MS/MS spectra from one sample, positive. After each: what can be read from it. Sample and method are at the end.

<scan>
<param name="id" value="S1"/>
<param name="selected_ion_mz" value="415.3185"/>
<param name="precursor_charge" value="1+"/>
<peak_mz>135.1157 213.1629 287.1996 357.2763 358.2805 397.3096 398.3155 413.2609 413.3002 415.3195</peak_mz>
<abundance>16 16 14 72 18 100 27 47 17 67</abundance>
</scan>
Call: Composition C27H43O3+; not identified further. Likely class: Steroids and steroid derivatives. RT = 5.7 min.
Peak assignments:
135.1157 C10H15+
213.1629 C16H21+
287.1996 C19H27O2+
357.2763 C24H37O2+ (loss of C3H6O)
397.3096 C27H41O2+ (loss of H2O)
415.3195 precursor

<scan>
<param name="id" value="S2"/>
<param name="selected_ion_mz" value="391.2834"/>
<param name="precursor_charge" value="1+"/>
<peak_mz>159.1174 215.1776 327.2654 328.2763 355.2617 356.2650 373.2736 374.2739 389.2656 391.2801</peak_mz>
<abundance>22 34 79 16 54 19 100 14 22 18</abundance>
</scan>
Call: Composition C24H39O4+; not identified further. Likely class: Steroids and steroid derivatives. RT = 5.8 min.
Peak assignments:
159.1174 C12H15+
215.1776 C16H23+
327.2654 C23H35O+ (loss of CH2O2 + H2O)
355.2617 C24H35O2+ (loss of 2 H2O)
373.2736 C24H37O3+ (loss of H2O)
391.2801 precursor

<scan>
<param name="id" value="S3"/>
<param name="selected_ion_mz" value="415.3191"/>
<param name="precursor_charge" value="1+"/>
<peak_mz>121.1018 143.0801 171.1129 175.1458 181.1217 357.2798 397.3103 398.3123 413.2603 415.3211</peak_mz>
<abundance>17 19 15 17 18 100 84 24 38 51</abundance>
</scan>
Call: Composition C27H43O3+; not identified further. Likely class: Steroids and steroid derivatives. RT = 5.8 min.
Peak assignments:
121.1018 C9H13+
175.1458 C13H19+
181.1217 C11H17O2+
357.2798 C24H37O2+ (loss of C3H6O)
397.3103 C27H41O2+ (loss of H2O)
415.3211 precursor

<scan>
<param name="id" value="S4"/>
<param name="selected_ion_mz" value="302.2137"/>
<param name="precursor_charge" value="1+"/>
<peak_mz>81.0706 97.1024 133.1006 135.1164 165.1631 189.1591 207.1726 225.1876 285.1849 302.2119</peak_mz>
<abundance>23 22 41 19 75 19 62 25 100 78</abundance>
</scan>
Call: Composition C16H32NO2S+; not identified further. RT = 5.9 min.
Peak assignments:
81.0706 C6H9+
97.1024 C7H13+
133.1006 C10H13+
135.1164 C10H15+
165.1631 C12H21+
207.1726 C14H23O+ (loss of C2H9NOS)
285.1849 C16H29O2S+ (loss of NH3)
302.2119 precursor

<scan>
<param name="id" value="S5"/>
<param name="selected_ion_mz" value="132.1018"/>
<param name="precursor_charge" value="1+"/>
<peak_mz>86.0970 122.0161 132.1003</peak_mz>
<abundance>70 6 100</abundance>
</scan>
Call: C6H14NO2+; most likely C6H13NO2 as [M+H]+. No structure assigned. Likely class: Carboxylic acids and derivatives. RT = 5.9 min.
Peak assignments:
86.0970 C5H12N+ (loss of CH2O2)
132.1003 precursor
Ranked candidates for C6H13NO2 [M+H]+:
Leucine, CC(C)CC(N)C(=O)O 0.14
Isoleucine, CCC(C)C(N)C(=O)O 0.06
none of these 0.80

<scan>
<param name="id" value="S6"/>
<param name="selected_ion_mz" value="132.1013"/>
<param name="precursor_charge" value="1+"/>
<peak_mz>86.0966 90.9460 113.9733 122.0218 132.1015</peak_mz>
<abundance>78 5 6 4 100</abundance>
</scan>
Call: C6H14NO2+; most likely C6H13NO2 as [M+H]+. No structure assigned. Likely class: Carboxylic acids and derivatives. RT = 5.9 min.
Peak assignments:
86.0966 C5H12N+ (loss of CH2O2)
132.1015 precursor
Ranked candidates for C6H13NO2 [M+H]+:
Isoleucine, CCC(C)C(N)C(=O)O 0.30
Leucine, CC(C)CC(N)C(=O)O 0.04
none of these 0.66

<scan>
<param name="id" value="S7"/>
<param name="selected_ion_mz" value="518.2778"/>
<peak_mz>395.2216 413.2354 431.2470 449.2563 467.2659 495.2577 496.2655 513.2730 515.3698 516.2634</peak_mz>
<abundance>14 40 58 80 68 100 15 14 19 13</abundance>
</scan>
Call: Unassigned. RT = 5.9 min

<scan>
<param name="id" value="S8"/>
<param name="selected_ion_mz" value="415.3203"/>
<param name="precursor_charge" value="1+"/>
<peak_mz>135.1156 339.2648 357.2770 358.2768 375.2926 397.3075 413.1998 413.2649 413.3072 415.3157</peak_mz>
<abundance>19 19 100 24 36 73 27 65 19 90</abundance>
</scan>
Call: Composition C27H43O3+; not identified further. RT = 5.9 min.
Peak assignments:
135.1156 C10H15+
339.2648 C24H35O+ (loss of C3H8O2)
357.2770 C24H37O2+ (loss of C3H6O)
397.3075 C27H41O2+ (loss of H2O)
415.3157 precursor

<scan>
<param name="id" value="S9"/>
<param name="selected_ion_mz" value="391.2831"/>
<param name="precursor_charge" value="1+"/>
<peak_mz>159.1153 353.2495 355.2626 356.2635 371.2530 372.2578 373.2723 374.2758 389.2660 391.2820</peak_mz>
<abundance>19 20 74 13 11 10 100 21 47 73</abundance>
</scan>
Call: Composition C24H39O4+; not identified further. Likely class: Steroids and steroid derivatives. RT = 5.9 min.
Peak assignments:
159.1153 C12H15+
355.2626 C24H35O2+ (loss of 2 H2O)
373.2723 C24H37O3+ (loss of H2O)
391.2820 precursor

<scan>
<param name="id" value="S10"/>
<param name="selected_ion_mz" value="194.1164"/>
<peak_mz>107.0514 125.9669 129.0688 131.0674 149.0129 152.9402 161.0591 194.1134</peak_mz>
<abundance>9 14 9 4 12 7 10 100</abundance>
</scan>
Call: Not annotated. RT = 5.9 min

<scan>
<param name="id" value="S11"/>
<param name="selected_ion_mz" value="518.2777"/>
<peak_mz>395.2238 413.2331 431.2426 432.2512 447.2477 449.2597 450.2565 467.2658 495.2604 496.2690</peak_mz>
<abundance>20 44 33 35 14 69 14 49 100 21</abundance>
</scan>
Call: No confident match or formula. RT = 6.0 min

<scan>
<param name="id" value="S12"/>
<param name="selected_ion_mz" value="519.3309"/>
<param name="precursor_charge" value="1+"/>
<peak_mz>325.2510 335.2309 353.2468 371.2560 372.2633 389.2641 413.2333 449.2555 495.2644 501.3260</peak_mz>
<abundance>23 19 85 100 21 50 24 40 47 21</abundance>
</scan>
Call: Composition C30H47O7+; not identified further. Likely class: Steroids and steroid derivatives. RT = 6.1 min.
Peak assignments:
325.2510 C23H33O+
353.2468 C24H33O2+
371.2560 C24H35O3+
389.2641 C24H37O4+
449.2555 C25H37O7+ (loss of C5H10)

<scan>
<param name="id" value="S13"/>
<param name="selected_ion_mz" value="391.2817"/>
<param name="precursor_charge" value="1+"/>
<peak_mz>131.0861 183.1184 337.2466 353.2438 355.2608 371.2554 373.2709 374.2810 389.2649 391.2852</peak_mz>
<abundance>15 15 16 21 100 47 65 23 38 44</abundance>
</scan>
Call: Composition C24H39O4+; not identified further. Likely class: Steroids and steroid derivatives. RT = 6.1 min.
Peak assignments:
131.0861 C10H11+
355.2608 C24H35O2+ (loss of 2 H2O)
373.2709 C24H37O3+ (loss of H2O)
391.2852 precursor

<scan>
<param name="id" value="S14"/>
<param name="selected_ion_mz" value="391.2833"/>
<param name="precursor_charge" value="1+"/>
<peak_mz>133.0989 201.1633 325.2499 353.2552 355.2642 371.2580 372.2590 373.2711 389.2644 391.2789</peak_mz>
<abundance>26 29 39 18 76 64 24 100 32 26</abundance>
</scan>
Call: Composition C24H39O4+; not identified further. Likely class: Steroids and steroid derivatives. RT = 6.1 min.
Peak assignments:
133.0989 C10H13+
201.1633 C15H21+
325.2499 C23H33O+ (loss of CH6O3)
355.2642 C24H35O2+ (loss of 2 H2O)
373.2711 C24H37O3+ (loss of H2O)
391.2789 precursor

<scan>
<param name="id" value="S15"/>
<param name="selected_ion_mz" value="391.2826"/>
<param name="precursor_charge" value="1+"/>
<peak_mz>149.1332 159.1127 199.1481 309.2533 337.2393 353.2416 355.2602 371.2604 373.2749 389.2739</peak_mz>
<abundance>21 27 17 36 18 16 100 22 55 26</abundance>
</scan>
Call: Composition C24H39O4+; not identified further. Likely class: Steroids and steroid derivatives. RT = 6.1 min.
Peak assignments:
149.1332 C11H17+
199.1481 C15H19+
309.2533 C23H33+ (loss of CH6O4)
337.2393 C20H33O4+ (loss of C4H6)
355.2602 C24H35O2+ (loss of 2 H2O)
373.2749 C24H37O3+ (loss of H2O)

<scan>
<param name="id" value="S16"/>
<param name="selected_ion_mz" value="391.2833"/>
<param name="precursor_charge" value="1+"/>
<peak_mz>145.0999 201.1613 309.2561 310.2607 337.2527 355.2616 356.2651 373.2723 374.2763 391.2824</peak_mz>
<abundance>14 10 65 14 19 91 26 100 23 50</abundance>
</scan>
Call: Tentative: 12-Ketolithocholic acid (C24H38O4, [M+H]+), C1CC2C3CCC4CC(O)CCC4(C)C3CC(=O)C2(C)C1C(C)CCC(=O)O, or a close isomer. Class: Lipids and lipid-like molecules / Steroids and steroid derivatives. RT = 6.2 min.
Peak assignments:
145.0999 C11H13+
201.1613 C15H21+
309.2561 C23H33+ (loss of CH6O4)
337.2527 C24H33O+ (loss of 3 H2O)
355.2616 C24H35O2+ (loss of 2 H2O)
373.2723 C24H37O3+ (loss of H2O)
391.2824 precursor

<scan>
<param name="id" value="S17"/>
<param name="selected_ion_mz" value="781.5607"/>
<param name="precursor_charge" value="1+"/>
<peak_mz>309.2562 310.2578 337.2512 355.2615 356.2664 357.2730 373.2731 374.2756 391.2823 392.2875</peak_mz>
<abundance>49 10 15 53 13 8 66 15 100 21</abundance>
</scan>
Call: Composition C48H77O8+; not identified further. Likely class: Steroids and steroid derivatives. RT = 6.2 min.
Peak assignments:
309.2562 C23H33+
337.2512 C24H33O+
355.2615 C24H35O2+
357.2730 C24H37O2+
373.2731 C24H37O3+
391.2823 C24H39O4+

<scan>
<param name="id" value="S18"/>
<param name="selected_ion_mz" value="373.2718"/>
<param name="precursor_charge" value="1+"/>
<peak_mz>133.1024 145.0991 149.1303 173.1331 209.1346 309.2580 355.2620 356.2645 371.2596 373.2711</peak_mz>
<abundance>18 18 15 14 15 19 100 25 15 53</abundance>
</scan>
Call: Composition C24H37O3+; not identified further. Likely class: Steroids and steroid derivatives. RT = 6.4 min.
Peak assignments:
145.0991 C11H13+
149.1303 C11H17+
173.1331 C13H17+
309.2580 C23H33+ (loss of CH2O2 + H2O)
355.2620 C24H35O2+ (loss of H2O)
373.2711 precursor

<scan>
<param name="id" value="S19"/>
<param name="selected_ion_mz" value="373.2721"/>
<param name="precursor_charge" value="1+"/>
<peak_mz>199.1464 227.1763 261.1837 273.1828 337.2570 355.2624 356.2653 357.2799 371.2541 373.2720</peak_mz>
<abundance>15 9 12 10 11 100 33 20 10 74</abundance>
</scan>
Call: Composition C24H37O3+; not identified further. Likely class: Steroids and steroid derivatives. RT = 6.4 min.
Peak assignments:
199.1464 C15H19+
227.1763 C17H23+
261.1837 C17H25O2+
273.1828 C18H25O2+
355.2624 C24H35O2+ (loss of H2O)
373.2720 precursor

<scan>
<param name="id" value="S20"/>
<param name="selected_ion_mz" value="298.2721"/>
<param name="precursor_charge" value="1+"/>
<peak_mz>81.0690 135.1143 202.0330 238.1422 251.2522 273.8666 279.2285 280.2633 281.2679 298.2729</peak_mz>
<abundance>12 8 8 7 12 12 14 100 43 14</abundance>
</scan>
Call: Composition C18H36NO2+; not identified further. RT = 6.4 min.
Peak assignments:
81.0690 C6H9+
280.2633 C18H34NO+ (loss of H2O)
298.2729 precursor

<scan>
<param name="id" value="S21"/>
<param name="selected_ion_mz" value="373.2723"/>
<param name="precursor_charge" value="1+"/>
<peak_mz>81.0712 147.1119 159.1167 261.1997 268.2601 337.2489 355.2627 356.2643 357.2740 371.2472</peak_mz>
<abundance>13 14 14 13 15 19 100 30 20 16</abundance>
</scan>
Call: Composition C24H37O3+; not identified further. RT = 6.5 min.
Peak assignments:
81.0712 C6H9+
159.1167 C12H15+
337.2489 C24H33O+ (loss of 2 H2O)
355.2627 C24H35O2+ (loss of H2O)

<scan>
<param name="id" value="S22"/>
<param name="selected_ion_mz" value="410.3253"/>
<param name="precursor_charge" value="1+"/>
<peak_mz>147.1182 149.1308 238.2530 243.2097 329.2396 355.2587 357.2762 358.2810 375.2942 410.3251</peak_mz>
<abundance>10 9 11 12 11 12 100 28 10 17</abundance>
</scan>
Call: Composition C24H44NO4+; not identified further. Likely class: Steroids and steroid derivatives. RT = 6.8 min.
Peak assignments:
149.1308 C11H17+
238.2530 C16H32N+
357.2762 C24H37O2+ (loss of 2 H2O + NH3)
410.3251 precursor

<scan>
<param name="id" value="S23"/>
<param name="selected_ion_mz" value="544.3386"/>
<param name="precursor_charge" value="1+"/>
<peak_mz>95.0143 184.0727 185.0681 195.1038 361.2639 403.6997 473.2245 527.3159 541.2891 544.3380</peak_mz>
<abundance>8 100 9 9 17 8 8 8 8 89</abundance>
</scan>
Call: Level 3: LPC 20:4 | C28H50NO7P | [M+H]+. RT = 7.1 min.
Peak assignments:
527.3159 C28H48O7P+ (loss of NH3)
544.3380 precursor

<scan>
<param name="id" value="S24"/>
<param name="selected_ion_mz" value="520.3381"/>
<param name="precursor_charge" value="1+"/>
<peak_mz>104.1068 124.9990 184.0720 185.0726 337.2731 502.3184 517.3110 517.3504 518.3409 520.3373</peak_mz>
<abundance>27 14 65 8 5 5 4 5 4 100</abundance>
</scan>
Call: Fragments are those of a lysophosphatidylcholine. Mass fits LPC 18:2, C26H50NO7P, as [M+H]+. RT = 7.2 min.
Peak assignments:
104.1068 C5H14NO+
124.9990 C2H6O4P+
184.0720 C5H15NO4P+
337.2731 C21H37O3+
520.3373 precursor

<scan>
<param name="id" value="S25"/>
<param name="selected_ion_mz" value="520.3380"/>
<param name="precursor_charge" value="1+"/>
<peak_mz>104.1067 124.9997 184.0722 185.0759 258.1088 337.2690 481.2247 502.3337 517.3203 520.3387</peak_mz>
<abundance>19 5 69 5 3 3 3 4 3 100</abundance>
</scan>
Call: lysophosphatidylcholine; LPC 18:2; C26H50NO7P; [M+H]+. RT = 7.2 min.
Peak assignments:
104.1067 C5H14NO+
124.9997 C2H6O4P+
184.0722 C5H15NO4P+
337.2690 C21H37O3+
520.3387 precursor

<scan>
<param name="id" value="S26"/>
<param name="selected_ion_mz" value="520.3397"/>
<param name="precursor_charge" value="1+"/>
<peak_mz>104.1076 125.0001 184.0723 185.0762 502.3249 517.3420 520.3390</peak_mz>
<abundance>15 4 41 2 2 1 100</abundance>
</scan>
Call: [M+H]+ of LPC 18:2, C26H50NO7P (rule-based lipid annotation). RT = 7.2 min.
Peak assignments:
104.1076 C5H14NO+
125.0001 C2H6O4P+
184.0723 C5H15NO4P+
502.3249 C26H49NO6P+ (loss of H2O)
520.3390 precursor

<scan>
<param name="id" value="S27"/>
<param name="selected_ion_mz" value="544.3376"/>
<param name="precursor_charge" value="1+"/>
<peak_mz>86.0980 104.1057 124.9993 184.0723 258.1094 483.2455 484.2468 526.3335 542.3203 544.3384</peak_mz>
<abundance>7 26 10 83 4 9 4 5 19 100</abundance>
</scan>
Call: LPC 20:4, C28H50NO7P, [M+H]+; lysophosphatidylcholine by its class-specific fragments. RT = 7.2 min.
Peak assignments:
104.1057 C5H14NO+
124.9993 C2H6O4P+
184.0723 C5H15NO4P+
544.3384 precursor

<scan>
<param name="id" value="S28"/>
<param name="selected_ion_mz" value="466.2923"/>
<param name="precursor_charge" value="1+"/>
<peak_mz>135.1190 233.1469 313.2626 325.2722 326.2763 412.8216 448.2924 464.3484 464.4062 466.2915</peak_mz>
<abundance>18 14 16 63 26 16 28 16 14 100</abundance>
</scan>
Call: [M+H]+ of LPE 17:1, C22H44NO7P (rule-based lipid annotation). The chain is known only by its carbons and double bonds. RT = 7.2 min.
Peak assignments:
325.2722 C20H37O3+
466.2915 precursor

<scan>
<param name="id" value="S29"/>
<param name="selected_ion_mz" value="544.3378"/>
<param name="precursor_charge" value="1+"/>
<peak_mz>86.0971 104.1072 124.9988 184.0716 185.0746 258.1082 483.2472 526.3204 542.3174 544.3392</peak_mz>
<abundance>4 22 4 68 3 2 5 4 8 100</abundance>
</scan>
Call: Level 3: LPC 20:4 | C28H50NO7P | [M+H]+. RT = 7.2 min.
Peak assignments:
86.0971 C5H12N+
104.1072 C5H14NO+
124.9988 C2H6O4P+
184.0716 C5H15NO4P+
544.3392 precursor

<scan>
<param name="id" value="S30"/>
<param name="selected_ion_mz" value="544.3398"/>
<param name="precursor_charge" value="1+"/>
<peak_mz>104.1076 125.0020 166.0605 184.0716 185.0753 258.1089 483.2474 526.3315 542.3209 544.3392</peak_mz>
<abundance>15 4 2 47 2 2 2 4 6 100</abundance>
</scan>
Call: Fragments are those of a lysophosphatidylcholine. Mass fits LPC 20:4, C28H50NO7P, as [M+H]+. RT = 7.2 min.
Peak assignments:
104.1076 C5H14NO+
166.0605 C5H13NO3P+
184.0716 C5H15NO4P+
526.3315 C28H49NO6P+ (loss of H2O)
544.3392 precursor

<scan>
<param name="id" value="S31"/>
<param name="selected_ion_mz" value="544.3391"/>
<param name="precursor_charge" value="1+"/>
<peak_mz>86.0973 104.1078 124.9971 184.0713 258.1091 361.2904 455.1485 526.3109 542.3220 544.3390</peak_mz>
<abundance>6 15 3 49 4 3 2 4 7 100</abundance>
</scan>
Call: Level 3: LPC 20:4 | C28H50NO7P | [M+H]+. RT = 7.3 min.
Peak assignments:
86.0973 C5H12N+
104.1078 C5H14NO+
184.0713 C5H15NO4P+
544.3390 precursor

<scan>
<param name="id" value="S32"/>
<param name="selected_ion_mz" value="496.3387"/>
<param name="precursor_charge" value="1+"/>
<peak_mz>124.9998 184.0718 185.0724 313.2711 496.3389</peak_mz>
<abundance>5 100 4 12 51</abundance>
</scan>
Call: Composition C24H51NO7P+; not identified further. Likely class: Glycerophospholipids. RT = 7.3 min.
Peak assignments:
124.9998 C2H6O4P+
184.0718 C5H15NO4P+
313.2711 C19H37O3+
496.3389 precursor

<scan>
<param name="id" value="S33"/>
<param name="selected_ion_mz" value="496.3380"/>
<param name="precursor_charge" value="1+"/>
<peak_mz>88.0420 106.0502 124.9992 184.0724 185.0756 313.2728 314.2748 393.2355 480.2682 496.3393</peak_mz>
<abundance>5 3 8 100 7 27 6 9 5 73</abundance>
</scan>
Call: Composition C24H51NO7P+; not identified further. Likely class: Glycerophospholipids. RT = 7.3 min.
Peak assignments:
124.9992 C2H6O4P+
184.0724 C5H15NO4P+
313.2728 C19H37O3+
393.2355 C19H38O6P+
496.3393 precursor

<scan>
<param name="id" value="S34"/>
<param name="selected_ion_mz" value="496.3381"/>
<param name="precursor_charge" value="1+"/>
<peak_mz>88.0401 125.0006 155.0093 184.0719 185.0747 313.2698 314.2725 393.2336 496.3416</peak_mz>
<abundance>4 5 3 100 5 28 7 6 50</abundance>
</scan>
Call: Composition C24H51NO7P+; not identified further. Likely class: Glycerophospholipids. RT = 7.4 min.
Peak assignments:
125.0006 C2H6O4P+
184.0719 C5H15NO4P+
313.2698 C19H37O3+
393.2336 C19H38O6P+
496.3416 precursor

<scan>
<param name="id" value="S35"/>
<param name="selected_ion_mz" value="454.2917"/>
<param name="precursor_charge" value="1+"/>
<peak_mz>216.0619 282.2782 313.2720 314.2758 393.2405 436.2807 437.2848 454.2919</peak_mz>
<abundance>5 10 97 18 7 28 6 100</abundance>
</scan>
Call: Fragments are those of a lysophosphatidylethanolamine. Mass fits LPE 16:0, C21H44NO7P, as [M+H]+. Branching and the place of the chain on the backbone are not determined. RT = 7.4 min.
Peak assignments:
216.0619 C5H15NO6P+
282.2782 C18H36NO+
313.2720 C19H37O3+
393.2405 C19H38O6P+ (loss of C2H7NO)
436.2807 C21H43NO6P+ (loss of H2O)
454.2919 precursor

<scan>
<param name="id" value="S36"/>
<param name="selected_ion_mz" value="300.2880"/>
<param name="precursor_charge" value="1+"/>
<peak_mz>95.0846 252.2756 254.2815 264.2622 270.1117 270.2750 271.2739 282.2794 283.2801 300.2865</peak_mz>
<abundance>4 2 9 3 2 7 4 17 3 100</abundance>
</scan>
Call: Composition C18H38NO2+; not identified further. RT = 7.4 min.
Peak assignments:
95.0846 C7H11+
254.2815 C17H36N+ (loss of CH2O2)
270.2750 C17H36NO+ (loss of CH2O)
282.2794 C18H36NO+ (loss of H2O)
300.2865 precursor

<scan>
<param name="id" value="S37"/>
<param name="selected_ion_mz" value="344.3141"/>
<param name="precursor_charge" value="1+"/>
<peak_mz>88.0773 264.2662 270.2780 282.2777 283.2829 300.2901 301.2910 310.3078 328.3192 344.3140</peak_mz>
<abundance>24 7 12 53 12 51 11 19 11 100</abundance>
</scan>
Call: Composition C20H42NO3+; not identified further. RT = 7.5 min.
Peak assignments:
264.2662 C18H34N+ (loss of C2H8O3)
270.2780 C17H36NO+ (loss of C3H6O2)
282.2777 C18H36NO+ (loss of C2H6O2)
300.2901 C18H38NO2+ (loss of C2H4O)
344.3140 precursor

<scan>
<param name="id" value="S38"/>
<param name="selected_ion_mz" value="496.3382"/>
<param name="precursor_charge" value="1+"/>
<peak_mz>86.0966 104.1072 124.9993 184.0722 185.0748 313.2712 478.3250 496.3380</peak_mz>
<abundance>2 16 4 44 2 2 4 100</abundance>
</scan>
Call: Fragments are those of a lysophosphatidylcholine. Mass fits LPC 16:0, C24H50NO7P, as [M+H]+. RT = 7.5 min.
Peak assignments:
86.0966 C5H12N+
104.1072 C5H14NO+
124.9993 C2H6O4P+
184.0722 C5H15NO4P+
313.2712 C19H37O3+
478.3250 C24H49NO6P+ (loss of H2O)
496.3380 precursor

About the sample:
Organism: Mus musculus
Instrument: maXis
Study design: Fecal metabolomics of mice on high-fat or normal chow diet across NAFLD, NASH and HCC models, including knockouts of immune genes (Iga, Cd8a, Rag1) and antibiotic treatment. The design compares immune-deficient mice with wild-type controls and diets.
Preparation in this study: Feces extracted with ethanol-water (9:1), sulfadimethoxine internal standard; reverse-phase C18 LC-MS, ESI positive, maXis Impact HD.
Sample: health: FVB, NASH driven HCC; extract: ethanol-water (9:1); time: 5 months; method: reverse phase C18, ESI positive, maXis Impact HD; treatment: high-fat diet; antibiotics: none; strain: C57Bl/6; material: feces
Data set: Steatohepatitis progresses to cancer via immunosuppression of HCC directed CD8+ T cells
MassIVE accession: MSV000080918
